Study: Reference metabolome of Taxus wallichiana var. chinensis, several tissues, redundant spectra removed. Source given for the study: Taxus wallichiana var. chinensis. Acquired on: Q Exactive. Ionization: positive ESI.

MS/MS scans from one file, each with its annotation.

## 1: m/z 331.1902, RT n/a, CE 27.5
Ion at 55.0551, int. 15 (C4H7+); Ion at 79.0550, int. 18 (C6H7+); Ion at 83.0499, int. 26 (C5H7O+); Ion at 93.0704, int. 9 (C7H9+); Ion at 95.0496, int. 11 (C6H7O+); Ion at 97.0288, int. 15 (C5H5O2+); Ion at 105.0703, int. 10 (C8H9+); Ion at 107.0857, int. 15 (C8H11+); Ion at 109.1015, int. 19 (C8H13+); Ion at 111.0442, int. 11 (C6H7O2+); Ion at 119.0857, int. 10 (C9H11+); Ion at 121.1013, int. 11 (C9H13+); Ion at 123.0804, int. 11 (C8H11O+); Ion at 131.0858, int. 9 (C10H11+); Ion at 133.1013, int. 12 (C10H13+); Ion at 135.0803, int. 12 (C9H11O+); Ion at 145.1009, int. 10 (C11H13+); Ion at 149.0961, int. 11 (C10H13O+); Ion at 159.1171, int. 14 (C12H15+); Ion at 177.1281, int. 10 (C12H17O+); Ion at 313.1801, int. 30 (C20H25O3+); Ion at 331.1898, int. 100 (precursor)
Identity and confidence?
The ion is C20H27O4+. (p = 0.99)

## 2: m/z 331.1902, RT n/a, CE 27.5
Ion at 55.0551, int. 13 (C4H7+); Ion at 79.0549, int. 46 (C6H7+); Ion at 83.0498, int. 38 (C5H7O+); Ion at 95.0496, int. 18 (C6H7O+); Ion at 95.0858, int. 9 (C7H11+); Ion at 107.0495, int. 22 (C7H7O+); Ion at 107.0857, int. 7 (C8H11+); Ion at 109.1012, int. 10 (C8H13+); Ion at 111.0444, int. 18 (C6H7O2+); Ion at 121.1010, int. 9 (C9H13+); Ion at 123.0804, int. 8 (C8H11O+); Ion at 135.0802, int. 9 (C9H11O+); Ion at 135.1165, int. 9 (C10H15+); Ion at 149.0958, int. 18 (C10H13O+); Ion at 150.1039, int. 16 (C10H14O+•); Ion at 159.1170, int. 7 (C12H15+); Ion at 163.1118, int. 7 (C11H15O+); Ion at 177.1269, int. 12 (C12H17O+); Ion at 179.1429, int. 10 (C12H19O+); Ion at 205.1221, int. 25 (C13H17O2+); Ion at 313.1790, int. 9; Ion at 331.1899, int. 100 (precursor)
Identity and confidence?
The ion is C20H27O4+. (p = 1.00)

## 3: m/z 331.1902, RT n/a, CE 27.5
Ion at 55.0551, int. 12 (C4H7+); Ion at 79.0549, int. 26 (C6H7+); Ion at 81.0704, int. 13 (C6H9+); Ion at 83.0498, int. 37 (C5H7O+); Ion at 93.0703, int. 11 (C7H9+); Ion at 95.0497, int. 23 (C6H7O+); Ion at 95.0857, int. 12 (C7H11+); Ion at 105.0703, int. 14 (C8H9+); Ion at 107.0494, int. 12 (C7H7O+); Ion at 107.0859, int. 17 (C8H11+); Ion at 111.0442, int. 25 (C6H7O2+); Ion at 119.0855, int. 14 (C9H11+); Ion at 121.1012, int. 14 (C9H13+); Ion at 123.0803, int. 11 (C8H11O+); Ion at 131.0855, int. 11 (C10H11+); Ion at 133.1012, int. 17 (C10H13+); Ion at 149.0961, int. 13 (C10H13O+); Ion at 159.1168, int. 21 (C12H15+); Ion at 177.1276, int. 15 (C12H17O+); Ion at 205.1221, int. 19 (C13H17O2+); Ion at 313.1786, int. 26; Ion at 331.1894, int. 100 (precursor)
Which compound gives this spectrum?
The ion is C20H27O4+. (p = 1.00)

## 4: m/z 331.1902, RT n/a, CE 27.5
Ion at 95.0860, int. 4 (C7H11+); Ion at 97.0649, int. 6 (C6H9O+); Ion at 109.1015, int. 13 (C8H13+); Ion at 133.1008, int. 2 (C10H13+); Ion at 137.0957, int. 6 (C9H13O+); Ion at 143.0848, int. 2 (C11H11+); Ion at 145.0646, int. 5 (C10H9O+); Ion at 151.1117, int. 9 (C10H15O+); Ion at 163.0752, int. 15 (C10H11O2+); Ion at 169.1014, int. 2 (C13H13+); Ion at 179.0703, int. 45 (C10H11O3+); Ion at 179.1061, int. 10 (C11H15O2+); Ion at 199.1116, int. 4 (C14H15O+); Ion at 211.1117, int. 2 (C15H15O+); Ion at 215.1073, int. 2 (C14H15O2+); Ion at 219.1008, int. 7 (C13H15O3+); Ion at 225.1266, int. 7; Ion at 253.1217, int. 7 (C17H17O2+); Ion at 271.1325, int. 8 (C17H19O3+); Ion at 289.1434, int. 14 (C17H21O4+); Ion at 313.1790, int. 2; Ion at 331.1895, int. 100 (precursor)
Identity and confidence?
Ion C20H27O4+, likely [M+H]+ of C20H26O4; structure open. Class: Prenol lipids. (p = 0.95)

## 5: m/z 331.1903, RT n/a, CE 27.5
Ion at 81.0704, int. 5 (C6H9+); Ion at 83.0855, int. 5 (C6H11+); Ion at 97.0657, int. 5 (C6H9O+); Ion at 107.0852, int. 4 (C8H11+); Ion at 109.1016, int. 17 (C8H13+); Ion at 137.0961, int. 8 (C9H13O+); Ion at 163.0750, int. 9 (C10H11O2+); Ion at 179.0704, int. 39 (C10H11O3+); Ion at 179.1066, int. 10 (C11H15O2+); Ion at 221.1442, int. 5; Ion at 289.1445, int. 7 (C17H21O4+); Ion at 313.1795, int. 5 (C20H25O3+); Ion at 331.1898, int. 100 (precursor)
Identity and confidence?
Ion C20H27O4+, likely [M+H]+ of C20H26O4; structure open. (p = 0.96)

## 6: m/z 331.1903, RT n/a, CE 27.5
Ion at 97.0651, int. 3 (C6H9O+); Ion at 99.0811, int. 1; Ion at 109.1015, int. 10 (C8H13+); Ion at 137.0961, int. 8 (C9H13O+); Ion at 145.0647, int. 3 (C10H9O+); Ion at 151.1117, int. 8 (C10H15O+); Ion at 163.0753, int. 13 (C10H11O2+); Ion at 165.0914, int. 1; Ion at 177.0549, int. 2 (C10H9O3+); Ion at 179.0703, int. 33 (C10H11O3+); Ion at 179.1056, int. 6; Ion at 187.0747, int. 1 (C12H11O2+); Ion at 201.0909, int. 1; Ion at 219.1019, int. 5 (C13H15O3+); Ion at 225.1255, int. 1; Ion at 229.1225, int. 2 (C15H17O2+); Ion at 243.1376, int. 1 (C16H19O2+); Ion at 245.1168, int. 2 (C15H17O3+); Ion at 253.1218, int. 1; Ion at 271.1329, int. 2 (C17H19O3+); Ion at 289.1435, int. 10 (C17H21O4+); Ion at 331.1902, int. 100 (precursor)
Annotation?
Ion C20H27O4+, likely [M+H]+ of C20H26O4; structure open. Class: Prenol lipids. (p = 0.98)

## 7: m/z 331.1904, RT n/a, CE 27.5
Ion at 133.1012, int. 5 (C10H13+); Ion at 155.0856, int. 5 (C12H11+); Ion at 159.0809, int. 7 (C11H11O+); Ion at 197.1327, int. 8 (C15H17+); Ion at 199.1116, int. 5 (C14H15O+); Ion at 201.0907, int. 8 (C13H13O2+); Ion at 203.0707, int. 19 (C12H11O3+); Ion at 215.0704, int. 9 (C13H11O3+); Ion at 215.1069, int. 12 (C14H15O2+); Ion at 217.1225, int. 5 (C14H17O2+); Ion at 225.1274, int. 12 (C16H17O+); Ion at 229.1225, int. 14 (C15H17O2+); Ion at 245.1171, int. 86 (C15H17O3+); Ion at 253.1229, int. 15 (C17H17O2+); Ion at 257.1168, int. 8 (C16H17O3+); Ion at 271.1320, int. 16; Ion at 285.1876, int. 6; Ion at 295.1688, int. 8 (C20H23O2+); Ion at 313.1798, int. 17 (C20H25O3+); Ion at 315.0493, int. 19; Ion at 316.0578, int. 5; Ion at 331.1902, int. 100 (precursor)
What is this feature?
The ion is C20H27O4+. (p = 1.00)

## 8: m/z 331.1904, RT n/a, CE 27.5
Ion at 59.0037, int. 1; Ion at 69.0708, int. 2 (C5H9+); Ion at 97.0650, int. 4 (C6H9O+); Ion at 100.9601, int. 2; Ion at 109.1013, int. 12 (C8H13+); Ion at 137.0960, int. 8 (C9H13O+); Ion at 145.0645, int. 3 (C10H9O+); Ion at 151.1117, int. 10 (C10H15O+); Ion at 163.0751, int. 15 (C10H11O2+); Ion at 179.0701, int. 43 (C10H11O3+); Ion at 179.1063, int. 11 (C11H15O2+); Ion at 187.0748, int. 3 (C12H11O2+); Ion at 219.1009, int. 7 (C13H15O3+); Ion at 243.1379, int. 2 (C16H19O2+); Ion at 252.2611, int. 2; Ion at 253.1220, int. 2 (C17H17O2+); Ion at 289.1426, int. 15; Ion at 331.1899, int. 100 (precursor)
What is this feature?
Ion C20H27O4+, likely [M+H]+ of C20H26O4; structure open. Class: Prenol lipids. (p = 0.99)

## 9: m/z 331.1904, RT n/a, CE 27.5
Ion at 95.0860, int. 22 (C7H11+); Ion at 165.0909, int. 26 (C10H13O2+); Ion at 193.0863, int. 6 (C11H13O3+); Ion at 201.0910, int. 5 (C13H13O2+); Ion at 203.1073, int. 8 (C13H15O2+); Ion at 205.0863, int. 8 (C12H13O3+); Ion at 207.1011, int. 12 (C12H15O3+); Ion at 209.0802, int. 8 (C11H13O4+); Ion at 211.1115, int. 6 (C15H15O+); Ion at 217.1226, int. 18 (C14H17O2+); Ion at 225.1274, int. 5 (C16H17O+); Ion at 229.1229, int. 11 (C15H17O2+); Ion at 231.1011, int. 22 (C14H15O3+); Ion at 243.1376, int. 7 (C16H19O2+); Ion at 253.1218, int. 10 (C17H17O2+); Ion at 257.1172, int. 7 (C16H17O3+); Ion at 271.1335, int. 10 (C17H19O3+); Ion at 271.1691, int. 20 (C18H23O2+); Ion at 285.1856, int. 6 (C19H25O2+); Ion at 295.1678, int. 7; Ion at 313.1802, int. 23 (C20H25O3+); Ion at 331.1901, int. 100 (precursor)
Annotation?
The ion is C20H27O4+. (p = 0.99)

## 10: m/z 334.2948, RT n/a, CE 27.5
Ion at 54.0348, int. 1; Ion at 56.0502, int. 4 (C3H6N+); Ion at 57.0707, int. 2; Ion at 58.0659, int. 6 (C3H8N+); Ion at 71.0862, int. 2; Ion at 74.0607, int. 4 (C3H8NO+); Ion at 85.1017, int. 1; Ion at 86.0606, int. 8 (C4H8NO+); Ion at 88.0763, int. 20 (C4H10NO+); Ion at 100.0762, int. 1; Ion at 104.0709, int. 7 (C4H10NO2+); Ion at 118.0865, int. 1; Ion at 132.1019, int. 7 (C6H14NO2+); Ion at 162.1128, int. 4 (C7H16NO3+); Ion at 166.1074, int. 4 (C6H16NO4+); Ion at 242.2476, int. 59 (C15H32NO+); Ion at 286.2735, int. 17 (C17H36NO2+); Ion at 316.2844, int. 1; Ion at 334.2949, int. 100 (precursor)
Best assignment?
Ion C18H40NO4+, likely [M+H]+ of C18H39NO4; structure open. Class: Organonitrogen compounds. (p = 0.94).
Chance of each structure for C18H39NO4 [M+H]+: CCCCCCCCCCCC[N+]([O-])(CCO)CCOCCO (in silico), p=12% | 3-[2,3-dihydroxypropyl(dodecyl)amino]propane-1,2-diol, CCCCCCCCCCCCN(CC(O)CO)CC(O)CO, p=11% | none of these, p=77%

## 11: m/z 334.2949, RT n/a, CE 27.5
Ion at 56.0503, int. 2; Ion at 57.0706, int. 2 (C4H9+); Ion at 58.0660, int. 7 (C3H8N+); Ion at 74.0607, int. 4 (C3H8NO+); Ion at 86.0607, int. 8 (C4H8NO+); Ion at 88.0763, int. 18 (C4H10NO+); Ion at 104.0708, int. 5 (C4H10NO2+); Ion at 118.0865, int. 2; Ion at 132.1020, int. 7 (C6H14NO2+); Ion at 162.1122, int. 1; Ion at 166.1072, int. 1; Ion at 242.2475, int. 45 (C15H32NO+); Ion at 242.2717, int. 2; Ion at 286.2739, int. 20 (C17H36NO2+); Ion at 316.2859, int. 1; Ion at 334.2950, int. 100 (precursor)
What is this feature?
Ion C18H40NO4+, likely [M+H]+ of C18H39NO4; structure open. Class: Organonitrogen compounds. (p = 0.94).
Chance of each structure for C18H39NO4 [M+H]+: CCCCCCCCCCCC[N+]([O-])(CCO)CCOCCO (in silico), p=12% | 3-[2,3-dihydroxypropyl(dodecyl)amino]propane-1,2-diol, CCCCCCCCCCCCN(CC(O)CO)CC(O)CO, p=11% | none of these, p=77%

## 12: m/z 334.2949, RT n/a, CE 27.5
Ion at 56.0503, int. 2; Ion at 57.0706, int. 2 (C4H9+); Ion at 58.0660, int. 7 (C3H8N+); Ion at 74.0607, int. 4 (C3H8NO+); Ion at 86.0607, int. 8 (C4H8NO+); Ion at 88.0763, int. 18 (C4H10NO+); Ion at 104.0708, int. 5 (C4H10NO2+); Ion at 118.0865, int. 2; Ion at 132.1020, int. 7 (C6H14NO2+); Ion at 162.1122, int. 1; Ion at 166.1072, int. 1; Ion at 242.2475, int. 45 (C15H32NO+); Ion at 242.2717, int. 2; Ion at 286.2739, int. 20 (C17H36NO2+); Ion at 316.2859, int. 1; Ion at 334.2950, int. 100 (precursor)
What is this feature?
Ion C18H40NO4+, likely [M+H]+ of C18H39NO4; structure open. Class: Organonitrogen compounds. (p = 0.94).
Chance of each structure for C18H39NO4 [M+H]+: CCCCCCCCCCCC[N+]([O-])(CCO)CCOCCO (in silico), p=12% | 3-[2,3-dihydroxypropyl(dodecyl)amino]propane-1,2-diol, CCCCCCCCCCCCN(CC(O)CO)CC(O)CO, p=11% | none of these, p=77%

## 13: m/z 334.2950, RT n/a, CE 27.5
Ion at 57.0706, int. 4 (C4H9+); Ion at 58.0660, int. 7 (C3H8N+); Ion at 60.0449, int. 1; Ion at 71.0860, int. 1; Ion at 74.0606, int. 6 (C3H8NO+); Ion at 80.0039, int. 1; Ion at 86.0606, int. 9 (C4H8NO+); Ion at 88.0762, int. 19 (C4H10NO+); Ion at 104.0707, int. 5 (C4H10NO2+); Ion at 118.0864, int. 1; Ion at 132.1023, int. 7 (C6H14NO2+); Ion at 162.1127, int. 3 (C7H16NO3+); Ion at 166.1067, int. 4 (C6H16NO4+); Ion at 172.9627, int. 1; Ion at 242.2476, int. 55 (C15H32NO+); Ion at 254.2479, int. 1; Ion at 286.2739, int. 18 (C17H36NO2+); Ion at 316.2835, int. 1; Ion at 334.2950, int. 100 (precursor)
Best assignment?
The ion is C18H40NO4+. Class: Organonitrogen compounds. (p = 0.99)

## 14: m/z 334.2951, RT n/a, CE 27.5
Ion at 56.0503, int. 4 (C3H6N+); Ion at 57.0707, int. 2 (C4H9+); Ion at 58.0660, int. 8 (C3H8N+); Ion at 71.0862, int. 1; Ion at 72.0814, int. 1; Ion at 74.0609, int. 6 (C3H8NO+); Ion at 75.0445, int. 1; Ion at 86.0605, int. 7 (C4H8NO+); Ion at 88.0763, int. 20 (C4H10NO+); Ion at 89.0604, int. 1; Ion at 100.0763, int. 1; Ion at 104.0712, int. 5 (C4H10NO2+); Ion at 118.0869, int. 1; Ion at 132.1022, int. 6 (C6H14NO2+); Ion at 162.1124, int. 5 (C7H16NO3+); Ion at 166.1074, int. 4 (C6H16NO4+); Ion at 210.2225, int. 1; Ion at 242.2477, int. 52 (C15H32NO+); Ion at 254.2477, int. 1; Ion at 286.2738, int. 18 (C17H36NO2+); Ion at 316.2849, int. 3 (C18H38NO3+); Ion at 334.2951, int. 100 (precursor)
What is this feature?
Ion C18H40NO4+, likely [M+H]+ of C18H39NO4; structure open. (p = 0.94).
Chance of each structure for C18H39NO4 [M+H]+: CCCCCCCCCCCC[N+]([O-])(CCO)CCOCCO (in silico), p=12% | 3-[2,3-dihydroxypropyl(dodecyl)amino]propane-1,2-diol, CCCCCCCCCCCCN(CC(O)CO)CC(O)CO, p=11% | none of these, p=77%

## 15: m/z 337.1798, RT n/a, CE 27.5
Ion at 105.0701, int. 5 (C8H9+); Ion at 131.0855, int. 14 (C10H11+); Ion at 133.0649, int. 5 (C9H9O+); Ion at 143.0855, int. 5 (C11H11+); Ion at 149.0959, int. 10 (C10H13O+); Ion at 159.0802, int. 12 (C11H11O+); Ion at 161.0958, int. 10 (C11H13O+); Ion at 179.0850, int. 8 (C14H11+); Ion at 193.1006, int. 4 (C15H13+); Ion at 207.1167, int. 13 (C16H15+); Ion at 219.1163, int. 8 (C17H15+); Ion at 221.1313, int. 7; Ion at 233.1322, int. 5 (C18H17+); Ion at 234.1407, int. 12 (C18H18+•); Ion at 247.1136, int. 7; Ion at 249.1642, int. 15 (C19H21+); Ion at 251.1434, int. 4 (C18H19O+); Ion at 262.1360, int. 15 (C19H18O+•); Ion at 267.1738, int. 12 (C19H23O+); Ion at 277.1584, int. 40 (C20H21O+); Ion at 295.1691, int. 42 (C20H23O2+); Ion at 337.1794, int. 100 (precursor)
What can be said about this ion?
The ion is C22H25O3+. (p = 1.00)

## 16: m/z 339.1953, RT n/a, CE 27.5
Ion at 55.0551, int. 14 (C4H7+); Ion at 67.0549, int. 16 (C5H7+); Ion at 69.0707, int. 26 (C5H9+); Ion at 81.0705, int. 15 (C6H9+); Ion at 83.0860, int. 15 (C6H11+); Ion at 93.0704, int. 18 (C7H9+); Ion at 95.0860, int. 18 (C7H11+); Ion at 105.0702, int. 14 (C8H9+); Ion at 107.0859, int. 16 (C8H11+); Ion at 119.0861, int. 22 (C9H11+); Ion at 121.1012, int. 16 (C9H13+); Ion at 143.0853, int. 32 (C11H11+); Ion at 169.1012, int. 20 (C13H13+); Ion at 181.1011, int. 24 (C14H13+); Ion at 183.1167, int. 18 (C14H15+); Ion at 195.1173, int. 19 (C15H15+); Ion at 209.1323, int. 29 (C16H17+); Ion at 221.1331, int. 23 (C17H17+); Ion at 251.1792, int. 16 (C19H23+); Ion at 279.1739, int. 86 (C20H23O+); Ion at 297.1856, int. 25 (C20H25O2+); Ion at 339.1956, int. 100 (precursor)
Identity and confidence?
The ion is C22H27O3+. (p = 1.00)

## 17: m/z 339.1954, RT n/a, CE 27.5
Ion at 81.0705, int. 4 (C6H9+); Ion at 105.0704, int. 11 (C8H9+); Ion at 119.0858, int. 5 (C9H11+); Ion at 121.1012, int. 4 (C9H13+); Ion at 143.0853, int. 28 (C11H11+); Ion at 157.1014, int. 4 (C12H13+); Ion at 167.0856, int. 5 (C13H11+); Ion at 181.1010, int. 41 (C14H13+); Ion at 183.1169, int. 5 (C14H15+); Ion at 193.1016, int. 5 (C15H13+); Ion at 195.1171, int. 14 (C15H15+); Ion at 207.1172, int. 4 (C16H15+); Ion at 209.1328, int. 14 (C16H17+); Ion at 221.1322, int. 9 (C17H17+); Ion at 236.1558, int. 5; Ion at 237.1274, int. 5 (C17H17O+); Ion at 249.1272, int. 9 (C18H17O+); Ion at 251.1797, int. 9 (C19H23+); Ion at 261.1635, int. 4 (C20H21+); Ion at 279.1738, int. 73 (C20H23O+); Ion at 297.1841, int. 11; Ion at 339.1947, int. 100 (precursor)
Annotation?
The ion is C22H27O3+. (p = 1.00)

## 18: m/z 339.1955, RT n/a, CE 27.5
Ion at 93.0705, int. 10 (C7H9+); Ion at 105.0704, int. 11 (C8H9+); Ion at 107.0862, int. 17 (C8H11+); Ion at 119.0857, int. 35 (C9H11+); Ion at 121.1014, int. 10 (C9H13+); Ion at 131.0856, int. 16 (C10H11+); Ion at 133.1015, int. 18 (C10H13+); Ion at 135.0805, int. 31 (C9H11O+); Ion at 143.0854, int. 13 (C11H11+); Ion at 145.1011, int. 10 (C11H13+); Ion at 149.0961, int. 44 (C10H13O+); Ion at 161.0960, int. 24 (C11H13O+); Ion at 173.0962, int. 15 (C12H13O+); Ion at 181.1011, int. 12 (C14H13+); Ion at 195.1169, int. 21 (C15H15+); Ion at 209.1328, int. 14 (C16H17+); Ion at 223.1115, int. 13 (C16H15O+); Ion at 237.1273, int. 14 (C17H17O+); Ion at 251.1791, int. 19 (C19H23+); Ion at 279.1740, int. 75 (C20H23O+); Ion at 297.1845, int. 63 (C20H25O2+); Ion at 339.1953, int. 100 (precursor)
What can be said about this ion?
The ion is C22H27O3+. (p = 1.00)

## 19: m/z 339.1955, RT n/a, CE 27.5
Ion at 105.0702, int. 12 (C8H9+); Ion at 119.0856, int. 34 (C9H11+); Ion at 133.1009, int. 12 (C10H13+); Ion at 135.0805, int. 15 (C9H11O+); Ion at 143.0857, int. 15 (C11H11+); Ion at 147.0803, int. 10 (C10H11O+); Ion at 157.1010, int. 17 (C12H13+); Ion at 159.0805, int. 10 (C11H11O+); Ion at 161.0959, int. 23 (C11H13O+); Ion at 169.1013, int. 20 (C13H13+); Ion at 171.1169, int. 18 (C13H15+); Ion at 173.0963, int. 11 (C12H13O+); Ion at 175.1121, int. 19 (C12H15O+); Ion at 187.1116, int. 10 (C13H15O+); Ion at 195.1170, int. 32 (C15H15+); Ion at 199.1118, int. 10 (C14H15O+); Ion at 209.1320, int. 10 (C16H17+); Ion at 223.1122, int. 11 (C16H15O+); Ion at 237.1272, int. 12 (C17H17O+); Ion at 279.1744, int. 72 (C20H23O+); Ion at 297.1846, int. 89 (C20H25O2+); Ion at 339.1954, int. 100 (precursor)
Annotation?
The ion is C22H27O3+. (p = 1.00)

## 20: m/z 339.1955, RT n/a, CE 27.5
Ion at 91.0545, int. 12 (C7H7+); Ion at 93.0704, int. 15 (C7H9+); Ion at 105.0704, int. 19 (C8H9+); Ion at 119.0857, int. 48 (C9H11+); Ion at 133.1010, int. 14 (C10H13+); Ion at 143.0855, int. 19 (C11H11+); Ion at 157.1011, int. 16 (C12H13+); Ion at 161.0960, int. 28 (C11H13O+); Ion at 169.1008, int. 37 (C13H13+); Ion at 170.1089, int. 11 (C13H14+•); Ion at 171.1169, int. 22 (C13H15+); Ion at 173.0960, int. 12 (C12H13O+); Ion at 181.1014, int. 15 (C14H13+); Ion at 187.1115, int. 13 (C13H15O+); Ion at 195.1174, int. 24 (C15H15+); Ion at 199.1110, int. 19 (C14H15O+); Ion at 223.1122, int. 21 (C16H15O+); Ion at 237.1276, int. 12 (C17H17O+); Ion at 264.1506, int. 12 (C19H20O+•); Ion at 279.1742, int. 100 (C20H23O+); Ion at 297.1845, int. 64 (C20H25O2+); Ion at 339.1953, int. 77 (precursor)
What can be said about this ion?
The ion is C22H27O3+. (p = 1.00)

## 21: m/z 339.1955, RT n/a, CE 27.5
Ion at 105.0701, int. 9 (C8H9+); Ion at 107.0856, int. 9 (C8H11+); Ion at 128.0620, int. 9 (C10H8+•); Ion at 143.0856, int. 70 (C11H11+); Ion at 157.1011, int. 8 (C12H13+); Ion at 169.1013, int. 14 (C13H13+); Ion at 181.1011, int. 27 (C14H13+); Ion at 183.1168, int. 17 (C14H15+); Ion at 193.1021, int. 11 (C15H13+); Ion at 194.1088, int. 8 (C15H14+•); Ion at 195.1167, int. 14 (C15H15+); Ion at 207.1164, int. 13 (C16H15+); Ion at 209.1330, int. 13 (C16H17+); Ion at 221.1327, int. 14 (C17H17+); Ion at 235.1482, int. 12 (C18H19+); Ion at 237.1276, int. 11 (C17H17O+); Ion at 246.1404, int. 8 (C19H18+•); Ion at 251.1800, int. 14 (C19H23+); Ion at 261.1631, int. 13 (C20H21+); Ion at 279.1742, int. 79 (C20H23O+); Ion at 297.1852, int. 16 (C20H25O2+); Ion at 339.1951, int. 100 (precursor)
What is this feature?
The ion is C22H27O3+. (p = 1.00)

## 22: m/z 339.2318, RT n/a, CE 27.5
Ion at 57.0708, int. 12 (C4H9+); Ion at 79.0547, int. 2; Ion at 81.0341, int. 2; Ion at 81.0705, int. 2; Ion at 91.0546, int. 5 (C7H7+); Ion at 95.0860, int. 2; Ion at 105.0703, int. 7 (C8H9+); Ion at 107.0858, int. 1; Ion at 119.0857, int. 9 (C9H11+); Ion at 121.0647, int. 5 (C8H9O+); Ion at 121.1013, int. 31 (C9H13+); Ion at 133.1013, int. 17 (C10H13+); Ion at 147.0805, int. 2; Ion at 147.1167, int. 32 (C11H15+); Ion at 169.1006, int. 3; Ion at 175.1118, int. 27 (C12H15O+); Ion at 193.1001, int. 1; Ion at 253.0744, int. 1; Ion at 281.1057, int. 11; Ion at 283.1690, int. 100 (C19H23O2+); Ion at 299.1152, int. 2; Ion at 339.2312, int. 48 (precursor)
What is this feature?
The ion is C23H31O2+. (p = 0.92)

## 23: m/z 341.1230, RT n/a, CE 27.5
Ion at 91.0549, int. 2; Ion at 119.0494, int. 10 (C8H7O+); Ion at 147.0440, int. 100 (C9H7O2+)
What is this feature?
The ion is C16H21O8+. Class: Cinnamic acids and derivatives. (p = 0.99).
Chance of each structure for C16H20O8 [M+H]+: COC1C(O)C(O)C(O)C(O)C1OC(=O)C=Cc1ccc(O)cc1, p=11% | COC1OC(COC(=O)C=Cc2ccc(O)cc2)C(O)C(O)C1O, p=6% | none of these, p=83%

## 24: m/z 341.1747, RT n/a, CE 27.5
Ion at 73.0656, int. 59 (C4H9O+); Ion at 83.0498, int. 13 (C5H7O+); Ion at 91.0550, int. 3 (C7H7+); Ion at 95.0861, int. 4 (C7H11+); Ion at 105.0705, int. 4 (C8H9+); Ion at 107.0860, int. 5 (C8H11+); Ion at 109.1016, int. 3 (C8H13+); Ion at 119.0859, int. 5 (C9H11+); Ion at 133.1015, int. 5 (C10H13+); Ion at 145.1014, int. 3 (C11H13+); Ion at 147.0440, int. 18 (C9H7O2+); Ion at 183.1168, int. 3 (C14H15+); Ion at 221.0961, int. 11 (C16H13O+); Ion at 249.0911, int. 3; Ion at 267.1013, int. 5 (C17H15O3+); Ion at 269.1164, int. 3; Ion at 281.1886, int. 5; Ion at 298.1191, int. 3; Ion at 299.2008, int. 3; Ion at 309.1450, int. 3; Ion at 323.1632, int. 3; Ion at 341.1747, int. 100 (precursor)
What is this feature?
The ion is C21H25O4+. (p = 0.99)

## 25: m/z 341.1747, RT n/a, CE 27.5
Ion at 119.0857, int. 4 (C9H11+); Ion at 179.1064, int. 5 (C11H15O2+); Ion at 181.0648, int. 11 (C13H9O+); Ion at 209.0600, int. 7 (C14H9O2+); Ion at 219.1013, int. 9 (C13H15O3+); Ion at 221.0959, int. 4 (C16H13O+); Ion at 223.1118, int. 4 (C16H15O+); Ion at 225.0912, int. 8 (C15H13O2+); Ion at 229.0863, int. 4 (C14H13O3+); Ion at 229.1222, int. 4 (C15H17O2+); Ion at 239.1071, int. 3 (C16H15O2+); Ion at 240.0782, int. 5 (C15H12O3+•); Ion at 241.0867, int. 8 (C15H13O3+); Ion at 256.1092, int. 5 (C16H16O3+•); Ion at 257.1177, int. 6 (C16H17O3+); Ion at 259.1317, int. 6; Ion at 267.1378, int. 7 (C18H19O2+); Ion at 271.1331, int. 16 (C17H19O3+); Ion at 281.1531, int. 4 (C19H21O2+); Ion at 283.1324, int. 6 (C18H19O3+); Ion at 299.1646, int. 8 (C19H23O3+); Ion at 341.1745, int. 100 (precursor)
What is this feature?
The ion is C21H25O4+. (p = 1.00)
